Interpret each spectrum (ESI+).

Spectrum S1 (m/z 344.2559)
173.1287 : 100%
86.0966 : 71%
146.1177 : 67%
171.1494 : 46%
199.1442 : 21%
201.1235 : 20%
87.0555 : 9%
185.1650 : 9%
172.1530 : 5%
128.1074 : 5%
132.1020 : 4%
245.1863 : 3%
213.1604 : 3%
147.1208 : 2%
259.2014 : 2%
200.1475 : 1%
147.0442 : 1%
Fragment formulas: 173.1287 C8H17N2O2+, 171.1494 C9H19N2O+, 146.1177 C7H16NO2+, 86.0966 C5H12N+. Likely formula C17H33N3O4 ([M+H]+, ion C17H34N3O4+). Class: Polypeptides. Confidence 0.93. It comes off at 163 s.

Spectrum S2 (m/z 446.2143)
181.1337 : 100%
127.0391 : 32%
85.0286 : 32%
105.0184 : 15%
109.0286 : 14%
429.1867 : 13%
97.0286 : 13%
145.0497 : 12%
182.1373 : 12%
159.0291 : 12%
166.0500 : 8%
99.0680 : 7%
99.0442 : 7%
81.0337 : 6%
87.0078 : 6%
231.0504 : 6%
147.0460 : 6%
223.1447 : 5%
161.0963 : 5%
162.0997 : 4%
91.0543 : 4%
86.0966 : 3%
Fragments: 181.1337 C10H17N2O+, 127.0391 C6H7O3+, 85.0286 C4H5O2+. Formula only (level 4): ion C19H32N3O9+; adduct uncertain. It comes off at 161 s.

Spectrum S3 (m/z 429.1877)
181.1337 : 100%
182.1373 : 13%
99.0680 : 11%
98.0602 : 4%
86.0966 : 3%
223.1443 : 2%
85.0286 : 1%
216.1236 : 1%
The ion is C19H29N2O9+. Another ion of the same compound would help confirm this. Confidence 0.92. It comes off at 161 s.

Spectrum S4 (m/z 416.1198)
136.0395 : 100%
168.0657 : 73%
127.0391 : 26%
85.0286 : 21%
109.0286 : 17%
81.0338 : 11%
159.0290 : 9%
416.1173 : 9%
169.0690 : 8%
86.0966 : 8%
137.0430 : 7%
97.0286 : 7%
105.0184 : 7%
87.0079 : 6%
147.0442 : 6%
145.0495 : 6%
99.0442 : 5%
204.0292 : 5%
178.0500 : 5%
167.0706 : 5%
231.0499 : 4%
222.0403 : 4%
Assigned ions: 168.0657 C8H10NO3+, 136.0395 C7H6NO2+, 127.0391 C6H7O3+, 85.0286 C4H5O2+. Likely formula C17H21NO11 ([M+H]+, ion C17H22NO11+). Confidence 0.97. It comes off at 163 s.

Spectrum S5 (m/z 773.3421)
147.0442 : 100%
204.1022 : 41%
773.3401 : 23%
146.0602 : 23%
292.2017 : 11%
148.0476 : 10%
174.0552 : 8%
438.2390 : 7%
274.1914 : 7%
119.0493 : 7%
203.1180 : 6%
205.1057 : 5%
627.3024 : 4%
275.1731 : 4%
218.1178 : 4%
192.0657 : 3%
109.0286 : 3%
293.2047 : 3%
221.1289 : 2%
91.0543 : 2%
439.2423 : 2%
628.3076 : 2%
No confident match or formula. It comes off at 163 s.

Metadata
Species: Zea mays
MS platform: Q-Exactive
Preparation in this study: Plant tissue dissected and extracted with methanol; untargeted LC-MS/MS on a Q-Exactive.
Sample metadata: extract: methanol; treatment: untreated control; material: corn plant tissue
Study: Corn-Bacillus Interaction V
Repository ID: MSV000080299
